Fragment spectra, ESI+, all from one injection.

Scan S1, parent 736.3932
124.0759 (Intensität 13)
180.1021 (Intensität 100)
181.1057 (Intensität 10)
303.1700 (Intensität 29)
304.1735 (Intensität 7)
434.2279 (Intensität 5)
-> Not annotated. Retention time: 3.6 min.

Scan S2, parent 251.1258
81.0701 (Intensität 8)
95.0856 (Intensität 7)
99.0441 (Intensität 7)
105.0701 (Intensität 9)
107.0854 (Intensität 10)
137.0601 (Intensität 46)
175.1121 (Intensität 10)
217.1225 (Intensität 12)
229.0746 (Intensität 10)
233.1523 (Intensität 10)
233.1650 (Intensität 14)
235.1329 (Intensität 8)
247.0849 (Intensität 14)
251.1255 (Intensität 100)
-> Ion formula C12H20NaO4+; adduct and structure open. This ion alone may not settle the call. Confidence 0.98. Retention time: 3.7 min.
Fragment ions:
- 81.0701 C6H9+ loss of C6H11NaO4
- 95.0856 C7H11+ loss of C5H9NaO4
- 99.0441 C5H7O2+ loss of C7H13NaO2
- 105.0701 C8H9+ loss of C4H11NaO4
- 107.0854 C8H11+ loss of C4H9NaO4
- 137.0601 C8H9O2+ loss of C4H11NaO2
- 175.1121 C12H15O+ loss of H5NaO3
- 251.1255 C12H20NaO4+ precursor

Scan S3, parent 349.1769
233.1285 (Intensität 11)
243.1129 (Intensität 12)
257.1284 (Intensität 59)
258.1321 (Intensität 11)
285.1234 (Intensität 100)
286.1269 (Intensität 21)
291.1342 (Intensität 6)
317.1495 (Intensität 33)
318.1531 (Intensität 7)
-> Likely formula C18H24N2O5 ([M+H]+, ion C18H25N2O5+). Confidence 0.93. Retention time: 3.7 min.
Fragment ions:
- 233.1285 C13H17N2O2+ loss of C5H8O3
- 243.1129 C14H15N2O2+ loss of C4H10O3
- 257.1284 C15H17N2O2+ loss of C3H8O3
- 285.1234 C16H17N2O3+ loss of C2H8O2
- 291.1342 C15H19N2O4+ loss of C3H6O
- 317.1495 C17H21N2O4+ loss of CH4O

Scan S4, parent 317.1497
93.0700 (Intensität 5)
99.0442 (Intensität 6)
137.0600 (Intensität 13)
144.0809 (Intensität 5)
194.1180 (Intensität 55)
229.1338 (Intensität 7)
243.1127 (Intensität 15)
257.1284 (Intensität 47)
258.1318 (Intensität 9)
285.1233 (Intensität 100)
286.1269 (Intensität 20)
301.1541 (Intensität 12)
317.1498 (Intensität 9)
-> Ion formula C17H21N2O4+; adduct and structure open. Confidence 0.99. Retention time: 3.7 min.
Fragment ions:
- 93.0700 C7H9+
- 99.0442 C5H7O2+
- 137.0600 C8H9O2+ loss of C9H12N2O2
- 144.0809 C10H10N+ loss of C7H11NO4
- 194.1180 C11H16NO2+ loss of C6H5NO2
- 229.1338 C14H17N2O+ loss of C3H4O3
- 243.1127 C14H15N2O2+ loss of C3H6O2
- 257.1284 C15H17N2O2+ loss of C2H4O2
- 285.1233 C16H17N2O3+ loss of CH4O
- 317.1498 C17H21N2O4+ precursor

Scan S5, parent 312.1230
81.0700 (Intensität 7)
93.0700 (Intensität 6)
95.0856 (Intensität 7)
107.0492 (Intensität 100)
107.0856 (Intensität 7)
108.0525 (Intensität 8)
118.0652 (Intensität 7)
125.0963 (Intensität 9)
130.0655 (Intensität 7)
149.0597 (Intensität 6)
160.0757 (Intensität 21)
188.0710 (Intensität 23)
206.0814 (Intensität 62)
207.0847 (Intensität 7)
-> Likely formula C18H17NO4 ([M+H]+, ion C18H18NO4+). Confidence 0.93. Retention time: 3.7 min.
Fragment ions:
- 81.0700 C6H9+
- 93.0700 C7H9+
- 95.0856 C7H11+
- 107.0492 C7H7O+
- 107.0856 C8H11+
- 118.0652 C8H8N+ loss of C10H10O4
- 125.0963 C8H13O+ loss of C10H5NO3
- 130.0655 C9H8N+ loss of C9H10O4
- 149.0597 C9H9O2+ loss of C9H9NO2
- 160.0757 C10H10NO+ loss of C8H8O3
- 188.0710 C11H10NO2+ loss of C7H8O2
- 206.0814 C11H12NO3+ loss of C7H6O

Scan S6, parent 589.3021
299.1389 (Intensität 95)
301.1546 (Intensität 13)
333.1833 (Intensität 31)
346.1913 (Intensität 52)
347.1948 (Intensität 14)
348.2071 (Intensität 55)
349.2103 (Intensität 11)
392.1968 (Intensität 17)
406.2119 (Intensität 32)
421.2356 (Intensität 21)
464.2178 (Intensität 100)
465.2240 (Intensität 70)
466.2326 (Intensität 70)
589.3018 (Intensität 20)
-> Likely formula C33H40N4O6 ([M+H]+, ion C33H41N4O6+). Class: Tetrapyrroles and derivatives. Confidence 0.97. Retention time: 3.7 min.
Fragment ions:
- 299.1389 C17H19N2O3+
- 301.1546 C17H21N2O3+
- 333.1833 C21H23N3O+•
- 346.1913 C22H24N3O+
- 348.2071 C22H26N3O+
- 392.1968 C23H26N3O3+ loss of C10H15NO3
- 406.2119 C24H28N3O3+ loss of C9H13NO3
- 421.2356 C25H31N3O3+•
- 464.2178 C26H30N3O5+ loss of C7H11NO
- 466.2326 C26H32N3O5+ loss of C7H9NO
- 589.3018 C33H41N4O6+ precursor

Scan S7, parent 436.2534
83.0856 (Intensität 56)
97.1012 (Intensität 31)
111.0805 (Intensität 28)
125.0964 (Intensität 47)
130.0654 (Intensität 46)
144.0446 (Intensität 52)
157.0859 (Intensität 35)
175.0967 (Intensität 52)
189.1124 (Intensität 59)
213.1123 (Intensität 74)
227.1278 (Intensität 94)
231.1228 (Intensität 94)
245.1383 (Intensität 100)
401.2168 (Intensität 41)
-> Ion formula C20H38NO9+; adduct and structure open. Confidence 0.99. Retention time: 3.8 min.
Fragment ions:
- 83.0856 C6H11+
- 97.1012 C7H13+
- 111.0805 C7H11O+
- 125.0964 C8H13O+
- 157.0859 C8H13O3+
- 175.0967 C8H15O4+
- 189.1124 C9H17O4+
- 213.1123 C11H17O4+
- 227.1278 C12H19O4+
- 231.1228 C11H19O5+
- 245.1383 C12H21O5+ loss of C8H17NO4
- 401.2168 C20H33O8+ loss of H2O + NH3

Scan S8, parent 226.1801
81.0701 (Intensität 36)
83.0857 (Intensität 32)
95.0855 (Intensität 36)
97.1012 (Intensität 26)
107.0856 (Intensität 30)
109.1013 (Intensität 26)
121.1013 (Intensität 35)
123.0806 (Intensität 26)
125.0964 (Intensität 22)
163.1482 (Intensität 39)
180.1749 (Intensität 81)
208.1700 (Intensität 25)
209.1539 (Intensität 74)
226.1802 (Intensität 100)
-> Ion formula C13H24NO2+; adduct and structure open. Confidence 1.00. Retention time: 3.8 min.
Fragment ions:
- 81.0701 C6H9+ loss of C7H15NO2
- 83.0857 C6H11+ loss of C7H13NO2
- 95.0855 C7H11+ loss of C6H13NO2
- 97.1012 C7H13+ loss of C6H11NO2
- 107.0856 C8H11+ loss of C5H13NO2
- 109.1013 C8H13+ loss of C5H11NO2
- 121.1013 C9H13+ loss of C4H11NO2
- 123.0806 C8H11O+ loss of C5H13NO
- 125.0964 C8H13O+ loss of C5H11NO
- 163.1482 C12H19+ loss of CH5NO2
- 180.1749 C12H22N+ loss of CH2O2
- 208.1700 C13H22NO+ loss of H2O
- 209.1539 C13H21O2+ loss of NH3
- 226.1802 C13H24NO2+ precursor

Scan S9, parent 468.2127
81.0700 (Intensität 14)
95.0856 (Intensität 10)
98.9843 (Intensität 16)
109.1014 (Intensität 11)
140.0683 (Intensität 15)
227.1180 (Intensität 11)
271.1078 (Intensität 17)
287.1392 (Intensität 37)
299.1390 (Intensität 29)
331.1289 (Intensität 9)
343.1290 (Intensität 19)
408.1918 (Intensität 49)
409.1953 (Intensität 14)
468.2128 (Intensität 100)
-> Likely formula C25H29N3O6 ([M+H]+, ion C25H30N3O6+). Confidence 0.96. Retention time: 3.9 min.
Fragment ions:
- 81.0700 C6H9+
- 95.0856 C7H11+
- 109.1014 C8H13+
- 227.1180 C14H15N2O+
- 271.1078 C15H15N2O3+ loss of C10H15NO3
- 287.1392 C16H19N2O3+ loss of C9H11NO3
- 299.1390 C17H19N2O3+ loss of C8H11NO3
- 331.1289 C17H19N2O5+ loss of C8H11NO
- 343.1290 C18H19N2O5+ loss of C7H11NO
- 408.1918 C23H26N3O4+ loss of C2H4O2
- 468.2128 C25H30N3O6+ precursor

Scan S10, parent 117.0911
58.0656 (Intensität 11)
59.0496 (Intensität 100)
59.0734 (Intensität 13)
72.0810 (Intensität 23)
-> Ion formula C6H13O2+; adduct and structure open. Confidence 1.00. Retention time: 3.9 min.
Fragment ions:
- 59.0496 C3H7O+ loss of C3H6O

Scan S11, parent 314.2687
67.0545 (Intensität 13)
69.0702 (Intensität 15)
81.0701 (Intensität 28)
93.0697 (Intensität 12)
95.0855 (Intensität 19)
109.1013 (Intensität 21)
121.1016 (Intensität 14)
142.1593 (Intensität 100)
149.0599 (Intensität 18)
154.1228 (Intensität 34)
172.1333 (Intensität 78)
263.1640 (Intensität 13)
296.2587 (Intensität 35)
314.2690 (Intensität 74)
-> Ion formula C18H36NO3+; adduct and structure open. Confidence 0.99. Retention time: 3.9 min.
Fragment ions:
- 67.0545 C5H7+
- 69.0702 C5H9+
- 81.0701 C6H9+
- 93.0697 C7H9+
- 95.0855 C7H11+
- 109.1013 C8H13+
- 121.1016 C9H13+ loss of C9H23NO3
- 142.1593 C9H20N+ loss of C9H16O3
- 154.1228 C9H16NO+ loss of C9H20O2
- 172.1333 C9H18NO2+ loss of C9H18O
- 296.2587 C18H34NO2+ loss of H2O
- 314.2690 C18H36NO3+ precursor

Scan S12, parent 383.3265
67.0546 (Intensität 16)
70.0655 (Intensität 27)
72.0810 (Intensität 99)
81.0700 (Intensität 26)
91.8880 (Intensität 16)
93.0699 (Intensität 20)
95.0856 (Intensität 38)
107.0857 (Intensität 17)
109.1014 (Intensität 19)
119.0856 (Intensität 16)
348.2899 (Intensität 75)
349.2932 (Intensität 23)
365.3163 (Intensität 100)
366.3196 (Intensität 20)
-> Likely formula C22H42N2O3 ([M+H]+, ion C22H43N2O3+). Confidence 0.78. Retention time: 4.0 min.
Fragment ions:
- 67.0546 C5H7+
- 70.0655 C4H8N+
- 72.0810 C4H10N+
- 81.0700 C6H9+
- 93.0699 C7H9+
- 95.0856 C7H11+
- 107.0857 C8H11+
- 109.1014 C8H13+
- 119.0856 C9H11+
- 348.2899 C22H38NO2+ loss of H2O + NH3
- 365.3163 C22H41N2O2+ loss of H2O
